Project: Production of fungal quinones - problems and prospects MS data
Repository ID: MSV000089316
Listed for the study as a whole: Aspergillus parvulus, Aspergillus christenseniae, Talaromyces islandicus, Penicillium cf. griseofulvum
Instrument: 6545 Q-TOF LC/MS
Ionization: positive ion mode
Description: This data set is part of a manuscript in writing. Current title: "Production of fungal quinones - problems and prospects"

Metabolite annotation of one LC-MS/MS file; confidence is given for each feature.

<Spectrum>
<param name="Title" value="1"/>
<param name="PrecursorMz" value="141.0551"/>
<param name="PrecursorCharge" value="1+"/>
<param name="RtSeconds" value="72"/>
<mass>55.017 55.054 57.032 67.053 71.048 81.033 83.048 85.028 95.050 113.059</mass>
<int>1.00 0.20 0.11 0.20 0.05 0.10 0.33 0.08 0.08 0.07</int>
<ion>"C3H3O+" "C4H7+" "C3H5O+" "C5H7+" "" "C5H5O+" "C5H7O+" "C4H5O2+" "C6H7O+" "C6H9O2+"</ion>
</Spectrum>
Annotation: Composition C7H9O3+; not identified further. Confidence 1.00.

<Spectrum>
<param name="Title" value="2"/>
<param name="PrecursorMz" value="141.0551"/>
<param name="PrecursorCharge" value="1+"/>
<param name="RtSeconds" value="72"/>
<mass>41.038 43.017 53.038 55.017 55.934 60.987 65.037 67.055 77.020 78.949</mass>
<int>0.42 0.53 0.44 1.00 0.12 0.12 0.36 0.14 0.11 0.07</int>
<ion>"C3H5+" "C2H3O+" "C4H5+" "C3H3O+" "" "" "C5H5+" "C5H7+" "" ""</ion>
</Spectrum>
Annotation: Composition C7H9O3+; not identified further. Confidence 1.00.

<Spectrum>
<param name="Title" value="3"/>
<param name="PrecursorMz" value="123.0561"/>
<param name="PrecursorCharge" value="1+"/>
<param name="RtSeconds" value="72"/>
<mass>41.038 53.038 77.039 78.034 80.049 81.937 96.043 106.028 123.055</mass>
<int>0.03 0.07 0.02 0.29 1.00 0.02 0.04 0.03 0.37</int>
<ion>"" "C4H5+" "" "C5H4N+" "C5H6N+" "" "C5H6NO+" "C6H4NO+" "C6H7N2O+ precursor"</ion>
</Spectrum>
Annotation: [M+H]+ of Nicotinamide (C6H6N2O); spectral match. N=C(O)c1cccnc1 Stereochemistry is not determined.

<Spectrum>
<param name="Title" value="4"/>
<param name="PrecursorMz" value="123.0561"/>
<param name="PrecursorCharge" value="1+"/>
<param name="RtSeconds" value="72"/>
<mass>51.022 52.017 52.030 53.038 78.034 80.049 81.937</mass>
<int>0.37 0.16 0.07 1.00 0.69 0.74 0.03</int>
<ion>"C4H3+" "C3H2N+" "" "C4H5+" "C5H4N+" "C5H6N+" ""</ion>
</Spectrum>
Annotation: C6H6N2O, seen as [M+H]+. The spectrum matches Nicotinamide, N=C(O)c1cccnc1 (MSI level 2).

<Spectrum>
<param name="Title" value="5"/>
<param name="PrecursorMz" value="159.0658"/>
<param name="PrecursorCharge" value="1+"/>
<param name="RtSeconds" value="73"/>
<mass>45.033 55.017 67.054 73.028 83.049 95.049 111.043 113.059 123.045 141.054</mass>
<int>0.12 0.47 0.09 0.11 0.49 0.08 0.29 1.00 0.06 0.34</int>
<ion>"" "" "C5H7+" "" "C5H7O+" "C6H7O+" "C6H7O2+" "C6H9O2+" "C7H7O2+" "C7H9O3+"</ion>
</Spectrum>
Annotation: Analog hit: adipic acid | O=C(O)CCCCC(=O)O | [M+H]+ | delta +12.0000 | +C. Likely C7H10O4, observed as [M+H]+. Treat the relationship as a lead only.

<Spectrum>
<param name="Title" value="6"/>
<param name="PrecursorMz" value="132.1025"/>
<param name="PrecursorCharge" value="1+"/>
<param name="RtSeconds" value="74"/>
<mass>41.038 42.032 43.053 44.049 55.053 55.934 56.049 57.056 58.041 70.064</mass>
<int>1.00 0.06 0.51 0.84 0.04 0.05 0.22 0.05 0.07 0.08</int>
<ion>"C3H5+" "" "C3H7+" "C2H6N+" "" "" "C3H6N+" "" "" "C4H8N+"</ion>
</Spectrum>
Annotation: Ion C6H14NO2+, likely [M+H]+ of C6H13NO2; structure open. Likely class: Carboxylic acids and derivatives. Confidence 0.99.
Possible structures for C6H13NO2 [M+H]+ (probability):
Leucine, CC(C)CC(N)C(=O)O 0.40
Isoleucine, CCC(C)C(N)C(=O)O 0.20
none of these 0.40

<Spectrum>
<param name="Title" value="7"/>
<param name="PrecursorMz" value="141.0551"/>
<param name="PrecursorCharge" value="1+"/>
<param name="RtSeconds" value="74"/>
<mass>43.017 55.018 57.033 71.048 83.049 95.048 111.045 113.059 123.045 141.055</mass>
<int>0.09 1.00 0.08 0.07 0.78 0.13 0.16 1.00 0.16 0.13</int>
<ion>"C2H3O+" "C3H3O+" "C3H5O+" "C4H7O+" "C5H7O+" "C6H7O+" "C6H7O2+" "C6H9O2+" "" "C7H9O3+ precursor"</ion>
</Spectrum>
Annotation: Composition C7H9O3+; not identified further. Confidence 0.99.

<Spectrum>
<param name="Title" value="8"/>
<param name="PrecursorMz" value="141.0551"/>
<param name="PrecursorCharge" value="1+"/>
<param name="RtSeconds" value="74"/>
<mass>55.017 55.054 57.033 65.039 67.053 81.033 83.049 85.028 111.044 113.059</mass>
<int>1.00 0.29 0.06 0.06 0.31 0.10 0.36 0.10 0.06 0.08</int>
<ion>"C3H3O+" "C4H7+" "C3H5O+" "C5H5+" "C5H7+" "C5H5O+" "C5H7O+" "C4H5O2+" "C6H7O2+" "C6H9O2+"</ion>
</Spectrum>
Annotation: Composition C7H9O3+; not identified further. Confidence 1.00.

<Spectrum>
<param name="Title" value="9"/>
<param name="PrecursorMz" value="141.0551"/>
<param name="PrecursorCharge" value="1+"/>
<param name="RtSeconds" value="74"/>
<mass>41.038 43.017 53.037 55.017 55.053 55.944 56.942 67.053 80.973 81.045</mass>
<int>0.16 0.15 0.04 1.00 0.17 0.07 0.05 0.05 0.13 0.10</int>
<ion>"C3H5+" "C2H3O+" "C4H5+" "C3H3O+" "C4H7+" "" "" "C5H7+" "" ""</ion>
</Spectrum>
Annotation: Composition C7H9O3+; not identified further. Confidence 1.00.

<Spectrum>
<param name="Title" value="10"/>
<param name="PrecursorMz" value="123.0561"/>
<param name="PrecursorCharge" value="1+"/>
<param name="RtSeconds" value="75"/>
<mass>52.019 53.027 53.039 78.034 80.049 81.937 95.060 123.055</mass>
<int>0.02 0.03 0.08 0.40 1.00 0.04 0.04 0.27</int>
<ion>"" "" "C4H5+" "C5H4N+" "C5H6N+" "" "" "C6H7N2O+ precursor"</ion>
</Spectrum>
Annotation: Composition C6H7N2O+; not identified further. Confidence 1.00.

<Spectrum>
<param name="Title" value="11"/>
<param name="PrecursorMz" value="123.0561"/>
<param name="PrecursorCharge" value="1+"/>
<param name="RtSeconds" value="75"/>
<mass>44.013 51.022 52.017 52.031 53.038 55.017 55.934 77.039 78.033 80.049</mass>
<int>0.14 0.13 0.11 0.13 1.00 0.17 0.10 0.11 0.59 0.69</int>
<ion>"" "C4H3+" "" "" "C4H5+" "" "" "" "C5H4N+" "C5H6N+"</ion>
</Spectrum>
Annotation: Formula C6H6N2O, ion [M+H]+. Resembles Nicotinamide (N=C(O)c1cccnc1) but not peak for peak; possibly an isomer.

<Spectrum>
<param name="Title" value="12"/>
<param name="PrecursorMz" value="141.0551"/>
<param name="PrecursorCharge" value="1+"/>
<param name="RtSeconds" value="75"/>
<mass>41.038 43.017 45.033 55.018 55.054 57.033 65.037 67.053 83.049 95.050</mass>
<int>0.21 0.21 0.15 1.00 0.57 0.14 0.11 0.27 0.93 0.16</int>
<ion>"C3H5+" "C2H3O+" "C2H5O+" "C3H3O+" "C4H7+" "C3H5O+" "C5H5+" "C5H7+" "C5H7O+" "C6H7O+"</ion>
</Spectrum>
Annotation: Composition C7H9O3+; not identified further. Confidence 1.00.

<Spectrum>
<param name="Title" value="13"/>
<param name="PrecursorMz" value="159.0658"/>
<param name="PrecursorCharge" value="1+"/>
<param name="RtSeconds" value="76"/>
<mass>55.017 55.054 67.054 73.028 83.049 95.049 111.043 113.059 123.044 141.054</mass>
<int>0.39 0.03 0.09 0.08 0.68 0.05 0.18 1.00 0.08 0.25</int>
<ion>"C3H3O+" "" "C5H7+" "C3H5O2+" "C5H7O+" "C6H7O+" "C6H7O2+" "C6H9O2+" "C7H7O2+" "C7H9O3+"</ion>
</Spectrum>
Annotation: Composition C7H11O4+; not identified further. Confidence 1.00.

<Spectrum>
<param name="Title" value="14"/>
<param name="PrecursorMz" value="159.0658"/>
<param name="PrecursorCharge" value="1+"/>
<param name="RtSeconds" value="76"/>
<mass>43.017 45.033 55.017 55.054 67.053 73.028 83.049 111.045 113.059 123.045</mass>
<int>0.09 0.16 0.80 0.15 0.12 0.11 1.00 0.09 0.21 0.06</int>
<ion>"C2H3O+" "C2H5O+" "C3H3O+" "C4H7+" "C5H7+" "C3H5O2+" "C5H7O+" "C6H7O2+" "C6H9O2+" ""</ion>
</Spectrum>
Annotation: Composition C7H11O4+; not identified further. Confidence 0.99.

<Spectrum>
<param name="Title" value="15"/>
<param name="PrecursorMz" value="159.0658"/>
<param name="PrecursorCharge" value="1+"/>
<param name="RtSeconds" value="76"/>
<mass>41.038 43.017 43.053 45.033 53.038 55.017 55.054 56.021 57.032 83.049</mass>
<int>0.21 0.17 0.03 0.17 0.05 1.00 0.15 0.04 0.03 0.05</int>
<ion>"C3H5+" "C2H3O+" "" "C2H5O+" "C4H5+" "C3H3O+" "C4H7+" "" "" "C5H7O+"</ion>
</Spectrum>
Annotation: Composition C7H11O4+; not identified further. Confidence 0.99.

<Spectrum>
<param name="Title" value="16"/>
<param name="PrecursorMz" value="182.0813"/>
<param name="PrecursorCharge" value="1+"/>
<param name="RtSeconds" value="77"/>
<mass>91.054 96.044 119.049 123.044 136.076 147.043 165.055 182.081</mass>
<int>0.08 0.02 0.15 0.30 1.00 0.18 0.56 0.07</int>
<ion>"C7H7+" "" "C8H7O+" "C7H7O2+" "C8H10NO+" "C9H7O2+" "C9H9O3+" "C9H12NO3+ precursor"</ion>
</Spectrum>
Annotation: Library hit: Tyrosine; C9H11NO3; [M+H]+; NC(Cc1ccc(O)cc1)C(=O)O.

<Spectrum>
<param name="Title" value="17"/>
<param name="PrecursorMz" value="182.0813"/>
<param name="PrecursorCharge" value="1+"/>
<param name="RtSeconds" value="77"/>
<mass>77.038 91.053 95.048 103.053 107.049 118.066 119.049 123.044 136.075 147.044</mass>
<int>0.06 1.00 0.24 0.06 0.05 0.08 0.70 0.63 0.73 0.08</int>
<ion>"" "C7H7+ benzyl/tropylium" "C6H7O+" "C8H7+" "" "C8H8N+" "C8H7O+" "C7H7O2+" "C8H10NO+ tyrosine immonium" "C9H7O2+"</ion>
</Spectrum>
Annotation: [M+H]+, C9H11NO3, NC(Cc1ccc(O)cc1)C(=O)O, Tyrosine [level 2]

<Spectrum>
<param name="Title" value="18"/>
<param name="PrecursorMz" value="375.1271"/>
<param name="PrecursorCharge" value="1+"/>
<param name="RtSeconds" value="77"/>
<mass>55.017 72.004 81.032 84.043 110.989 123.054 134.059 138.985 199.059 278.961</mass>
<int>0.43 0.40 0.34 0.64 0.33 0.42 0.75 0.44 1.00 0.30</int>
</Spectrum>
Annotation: No confident match or formula.

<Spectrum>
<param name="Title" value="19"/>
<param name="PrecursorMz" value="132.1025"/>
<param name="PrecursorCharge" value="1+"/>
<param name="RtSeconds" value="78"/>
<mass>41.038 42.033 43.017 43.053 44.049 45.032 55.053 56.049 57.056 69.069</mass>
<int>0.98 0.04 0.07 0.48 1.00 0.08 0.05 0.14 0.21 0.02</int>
<ion>"C3H5+" "" "C2H3O+" "C3H7+" "C2H6N+" "C2H5O+" "C4H7+" "C3H6N+" "" ""</ion>
</Spectrum>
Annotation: Ion C6H14NO2+, likely [M+H]+ of C6H13NO2; structure open. Confidence 1.00.
Possible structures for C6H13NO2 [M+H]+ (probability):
Leucine, CC(C)CC(N)C(=O)O 0.40
Isoleucine, CCC(C)C(N)C(=O)O 0.20
none of these 0.40

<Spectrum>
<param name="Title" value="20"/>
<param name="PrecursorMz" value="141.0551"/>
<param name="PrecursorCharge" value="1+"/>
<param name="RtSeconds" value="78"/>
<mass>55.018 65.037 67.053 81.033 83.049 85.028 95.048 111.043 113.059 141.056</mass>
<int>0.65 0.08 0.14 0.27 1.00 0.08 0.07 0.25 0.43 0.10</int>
<ion>"C3H3O+" "" "C5H7+" "C5H5O+" "C5H7O+" "C4H5O2+" "C6H7O+" "C6H7O2+" "" ""</ion>
</Spectrum>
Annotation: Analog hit: Monomethyl glutaric acid | COC(=O)CCCC(=O)O | [M+H-H2O]+ | delta +12.0000 | +C. That gives C7H9O3+. The link is tentative.

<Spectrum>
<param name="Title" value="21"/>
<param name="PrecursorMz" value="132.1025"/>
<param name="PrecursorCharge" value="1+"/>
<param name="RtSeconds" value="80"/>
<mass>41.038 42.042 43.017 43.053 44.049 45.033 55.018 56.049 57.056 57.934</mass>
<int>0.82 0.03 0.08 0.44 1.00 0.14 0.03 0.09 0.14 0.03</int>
<ion>"C3H5+" "" "C2H3O+" "C3H7+" "C2H6N+" "C2H5O+" "" "C3H6N+" "" ""</ion>
</Spectrum>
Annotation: Ion C6H14NO2+, likely [M+H]+ of C6H13NO2; structure open. Confidence 1.00.
Possible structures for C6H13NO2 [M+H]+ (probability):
Leucine, CC(C)CC(N)C(=O)O 0.40
Isoleucine, CCC(C)C(N)C(=O)O 0.20
none of these 0.40

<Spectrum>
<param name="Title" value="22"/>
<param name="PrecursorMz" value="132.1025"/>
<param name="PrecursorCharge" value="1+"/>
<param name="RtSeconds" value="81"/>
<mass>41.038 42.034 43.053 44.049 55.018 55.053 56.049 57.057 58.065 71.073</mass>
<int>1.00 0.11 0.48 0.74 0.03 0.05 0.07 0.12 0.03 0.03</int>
<ion>"C3H5+" "" "C3H7+" "C2H6N+" "C3H3O+" "C4H7+" "" "" "" ""</ion>
</Spectrum>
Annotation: Formula C6H13NO2, ion [M+H]+. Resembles Leucine (CC(C)CC(N)C(=O)O) but not peak for peak; possibly an isomer. Alternative with the same formula: Norleucine (CCCCC(N)C(=O)O).

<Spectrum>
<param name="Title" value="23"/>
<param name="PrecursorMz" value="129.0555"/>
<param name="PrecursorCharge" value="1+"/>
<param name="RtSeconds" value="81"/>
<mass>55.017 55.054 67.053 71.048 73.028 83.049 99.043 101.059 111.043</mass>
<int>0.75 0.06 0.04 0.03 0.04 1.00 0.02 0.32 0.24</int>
<ion>"C3H3O+" "C4H7+" "" "" "C3H5O2+" "C5H7O+" "" "C5H9O2+" "C6H7O2+"</ion>
</Spectrum>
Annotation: Composition C6H9O3+; not identified further. Confidence 0.99.

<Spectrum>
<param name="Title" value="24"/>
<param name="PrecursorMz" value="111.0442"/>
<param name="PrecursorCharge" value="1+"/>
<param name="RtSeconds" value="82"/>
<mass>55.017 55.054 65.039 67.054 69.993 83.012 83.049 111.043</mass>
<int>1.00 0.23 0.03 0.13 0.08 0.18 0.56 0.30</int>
<ion>"C3H3O+" "C4H7+" "" "C5H7+" "" "C4H3O2+" "C5H7O+" "C6H7O2+ precursor"</ion>
</Spectrum>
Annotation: Ion formula probably C6H7O2+. Confidence 0.89.

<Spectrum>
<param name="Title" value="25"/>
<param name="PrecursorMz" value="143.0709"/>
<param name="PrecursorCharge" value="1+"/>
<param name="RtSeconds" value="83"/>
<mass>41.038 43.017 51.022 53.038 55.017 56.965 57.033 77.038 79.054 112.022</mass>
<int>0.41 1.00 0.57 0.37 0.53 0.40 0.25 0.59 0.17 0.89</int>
<ion>"C3H5+" "C2H3O+" "C4H3+" "C4H5+" "C3H3O+" "" "C3H5O+" "C6H5+" "C6H7+" ""</ion>
</Spectrum>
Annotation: Ion C7H11O3+, likely [M+H]+ of C7H10O3; structure open. Confidence 0.96.
Possible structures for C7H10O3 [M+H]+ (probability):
2-Ethyl-4-Hydroxy-5-Methylfuran-3(2h)-One, CCC1OC(C)=C(O)C1=O 0.25
6-Hydroxycyclohepta-1,4-dione, O=C1CCC(=O)CC(O)C1 0.03
none of these 0.72

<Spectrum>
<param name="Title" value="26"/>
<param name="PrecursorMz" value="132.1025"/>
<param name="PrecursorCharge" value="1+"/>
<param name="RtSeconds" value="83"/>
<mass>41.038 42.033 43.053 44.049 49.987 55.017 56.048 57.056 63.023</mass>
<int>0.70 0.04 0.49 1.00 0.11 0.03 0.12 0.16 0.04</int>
<ion>"C3H5+" "" "C3H7+" "C2H6N+" "" "C3H3O+" "" "" ""</ion>
</Spectrum>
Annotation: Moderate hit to Leucine, CC(C)CC(N)C(=O)O; C6H13NO2 as [M+H]+. The formula is firmer than the structure. The spectrum does not separate it from Norleucine (CCCCC(N)C(=O)O).

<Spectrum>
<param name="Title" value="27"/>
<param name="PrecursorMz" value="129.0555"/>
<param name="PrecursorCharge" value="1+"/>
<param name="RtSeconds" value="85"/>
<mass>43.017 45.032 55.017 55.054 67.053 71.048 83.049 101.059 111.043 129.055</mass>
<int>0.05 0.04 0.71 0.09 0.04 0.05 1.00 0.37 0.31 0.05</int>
<ion>"C2H3O+" "C2H5O+" "C3H3O+" "C4H7+" "" "C4H7O+" "C5H7O+" "C5H9O2+" "C6H7O2+" "C6H9O3+ precursor"</ion>
</Spectrum>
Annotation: Composition C6H9O3+; not identified further. Confidence 0.99.

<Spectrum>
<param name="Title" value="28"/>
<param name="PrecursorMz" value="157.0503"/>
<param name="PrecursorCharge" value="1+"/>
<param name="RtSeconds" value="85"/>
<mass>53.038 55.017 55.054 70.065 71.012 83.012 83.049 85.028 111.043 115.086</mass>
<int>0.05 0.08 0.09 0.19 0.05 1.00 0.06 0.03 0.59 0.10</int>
<ion>"C4H5+" "C3H3O+" "C4H7+" "" "C3H3O2+" "C4H3O2+" "C5H7O+" "" "C6H7O2+" ""</ion>
</Spectrum>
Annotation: Formula only (level 4): C7H8O4, [M+H]+.

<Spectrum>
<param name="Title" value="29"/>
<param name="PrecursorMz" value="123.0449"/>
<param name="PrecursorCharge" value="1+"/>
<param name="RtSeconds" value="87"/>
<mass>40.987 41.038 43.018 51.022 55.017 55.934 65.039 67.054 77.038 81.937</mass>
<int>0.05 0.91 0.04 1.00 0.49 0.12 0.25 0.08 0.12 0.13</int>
<ion>"" "C3H5+" "" "C4H3+" "C3H3O+" "" "C5H5+" "C5H7+" "C6H5+" ""</ion>
</Spectrum>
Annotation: Ion C7H7O2+, likely [M+H]+ of C7H6O2; structure open. Confidence 0.94.
Possible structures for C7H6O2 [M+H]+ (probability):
4-hydroxybenzaldehyde, O=Cc1ccc(O)cc1 0.09
5-ethenylpyran-2-one, C=Cc1ccc(=O)oc1 0.06
C=Cc1ccoc(=O)c1 (in silico) 0.04
3-(2-Furanyl)-2-propenal, O=CC=Cc1ccco1 0.03
none of these 0.78

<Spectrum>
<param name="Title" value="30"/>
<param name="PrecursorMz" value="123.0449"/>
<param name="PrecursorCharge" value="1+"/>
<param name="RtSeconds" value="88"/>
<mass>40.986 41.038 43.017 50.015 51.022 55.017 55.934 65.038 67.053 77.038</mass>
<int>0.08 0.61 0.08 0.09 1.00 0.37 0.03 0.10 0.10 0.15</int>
<ion>"" "C3H5+" "C2H3O+" "" "C4H3+" "C3H3O+" "" "C5H5+" "C5H7+" "C6H5+"</ion>
</Spectrum>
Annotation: Ion C7H7O2+, likely [M+H]+ of C7H6O2; structure open. Confidence 0.94.
Possible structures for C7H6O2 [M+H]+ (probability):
4-hydroxybenzaldehyde, O=Cc1ccc(O)cc1 0.09
5-ethenylpyran-2-one, C=Cc1ccc(=O)oc1 0.06
C=Cc1ccoc(=O)c1 (in silico) 0.04
3-(2-Furanyl)-2-propenal, O=CC=Cc1ccco1 0.03
none of these 0.78

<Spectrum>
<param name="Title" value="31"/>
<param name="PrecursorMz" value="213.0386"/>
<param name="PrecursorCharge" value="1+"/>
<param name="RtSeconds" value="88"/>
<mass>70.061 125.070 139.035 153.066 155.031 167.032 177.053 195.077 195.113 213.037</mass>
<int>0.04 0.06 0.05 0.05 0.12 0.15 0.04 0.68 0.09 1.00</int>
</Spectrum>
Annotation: Not annotated.

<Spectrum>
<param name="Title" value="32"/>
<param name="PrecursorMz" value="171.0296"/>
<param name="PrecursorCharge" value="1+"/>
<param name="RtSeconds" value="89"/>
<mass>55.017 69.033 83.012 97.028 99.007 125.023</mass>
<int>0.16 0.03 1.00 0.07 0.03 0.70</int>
<ion>"C3H3O+" "" "C4H3O2+" "C5H5O2+" "" "C6H5O3+"</ion>
</Spectrum>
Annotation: Composition C7H7O5+; not identified further. Confidence 1.00.

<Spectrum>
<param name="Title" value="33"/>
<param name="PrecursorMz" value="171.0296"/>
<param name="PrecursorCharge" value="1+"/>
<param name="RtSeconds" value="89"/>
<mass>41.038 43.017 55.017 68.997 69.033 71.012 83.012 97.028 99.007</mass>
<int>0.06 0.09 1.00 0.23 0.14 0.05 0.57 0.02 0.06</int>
<ion>"C3H5+" "C2H3O+" "C3H3O+" "C3HO2+" "C4H5O+" "C3H3O2+" "C4H3O2+" "" "C4H3O3+"</ion>
</Spectrum>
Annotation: Composition C7H7O5+; not identified further. Confidence 1.00.

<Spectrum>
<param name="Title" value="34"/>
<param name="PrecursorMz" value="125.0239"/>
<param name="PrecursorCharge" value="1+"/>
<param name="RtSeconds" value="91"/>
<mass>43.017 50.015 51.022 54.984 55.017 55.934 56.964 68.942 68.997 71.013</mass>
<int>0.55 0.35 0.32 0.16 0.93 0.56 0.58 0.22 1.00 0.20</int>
<ion>"C2H3O+" "C4H2+•" "C4H3+" "" "C3H3O+" "" "" "" "C3HO2+" "C3H3O2+"</ion>
</Spectrum>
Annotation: Ion C6H5O3+, likely [M+H]+ of C6H4O3; structure open. Confidence 0.92.

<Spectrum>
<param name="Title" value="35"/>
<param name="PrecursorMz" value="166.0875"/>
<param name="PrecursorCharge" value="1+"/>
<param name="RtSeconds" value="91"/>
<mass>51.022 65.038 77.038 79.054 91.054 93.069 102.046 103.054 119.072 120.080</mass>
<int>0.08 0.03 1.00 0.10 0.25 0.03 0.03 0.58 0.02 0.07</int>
<ion>"C4H3+" "C5H5+" "C6H5+ phenyl" "C6H7+" "C7H7+ benzyl/tropylium" "C7H9+" "" "C8H7+" "" "C8H10N+ phenylalanine immonium"</ion>
</Spectrum>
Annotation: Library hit: Phenylalanine; C9H11NO2; [M+H]+; NC(Cc1ccccc1)C(=O)O. Regioisomers cannot be ruled out by MS2.

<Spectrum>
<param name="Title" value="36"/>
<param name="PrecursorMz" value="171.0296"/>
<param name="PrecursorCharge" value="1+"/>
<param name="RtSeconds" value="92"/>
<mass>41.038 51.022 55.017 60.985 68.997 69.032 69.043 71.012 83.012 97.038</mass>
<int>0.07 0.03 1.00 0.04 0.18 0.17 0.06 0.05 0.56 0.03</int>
<ion>"C3H5+" "" "C3H3O+" "" "C3HO2+" "C4H5O+" "" "C3H3O2+" "C4H3O2+" ""</ion>
</Spectrum>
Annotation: Composition C7H7O5+; not identified further. Confidence 1.00.

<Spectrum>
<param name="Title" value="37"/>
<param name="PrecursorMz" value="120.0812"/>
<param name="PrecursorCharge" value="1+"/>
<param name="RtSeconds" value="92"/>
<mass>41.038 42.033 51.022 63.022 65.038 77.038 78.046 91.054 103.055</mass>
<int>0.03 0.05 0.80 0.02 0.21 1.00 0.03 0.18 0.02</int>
<ion>"" "C2H4N+" "C4H3+" "" "C5H5+" "C6H5+" "" "C7H7+" ""</ion>
</Spectrum>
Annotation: Composition C8H10N+; not identified further. Confidence 1.00.

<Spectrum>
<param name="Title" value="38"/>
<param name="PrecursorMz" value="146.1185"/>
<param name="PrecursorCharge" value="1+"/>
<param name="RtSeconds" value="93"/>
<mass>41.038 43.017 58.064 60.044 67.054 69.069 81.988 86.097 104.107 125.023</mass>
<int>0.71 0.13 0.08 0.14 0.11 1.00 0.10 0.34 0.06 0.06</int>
<ion>"C3H5+" "C2H3O+" "C3H8N+" "" "C5H7+" "C5H9+" "" "C5H12N+" "" ""</ion>
</Spectrum>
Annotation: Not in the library, but it fragments like beta-Homovaline (CC(C)C(N)CC(=O)O) offset by +14.0157 = +CH2. Ion C7H16NO2+, neutral C7H15NO2. Treat the relationship as a lead only.
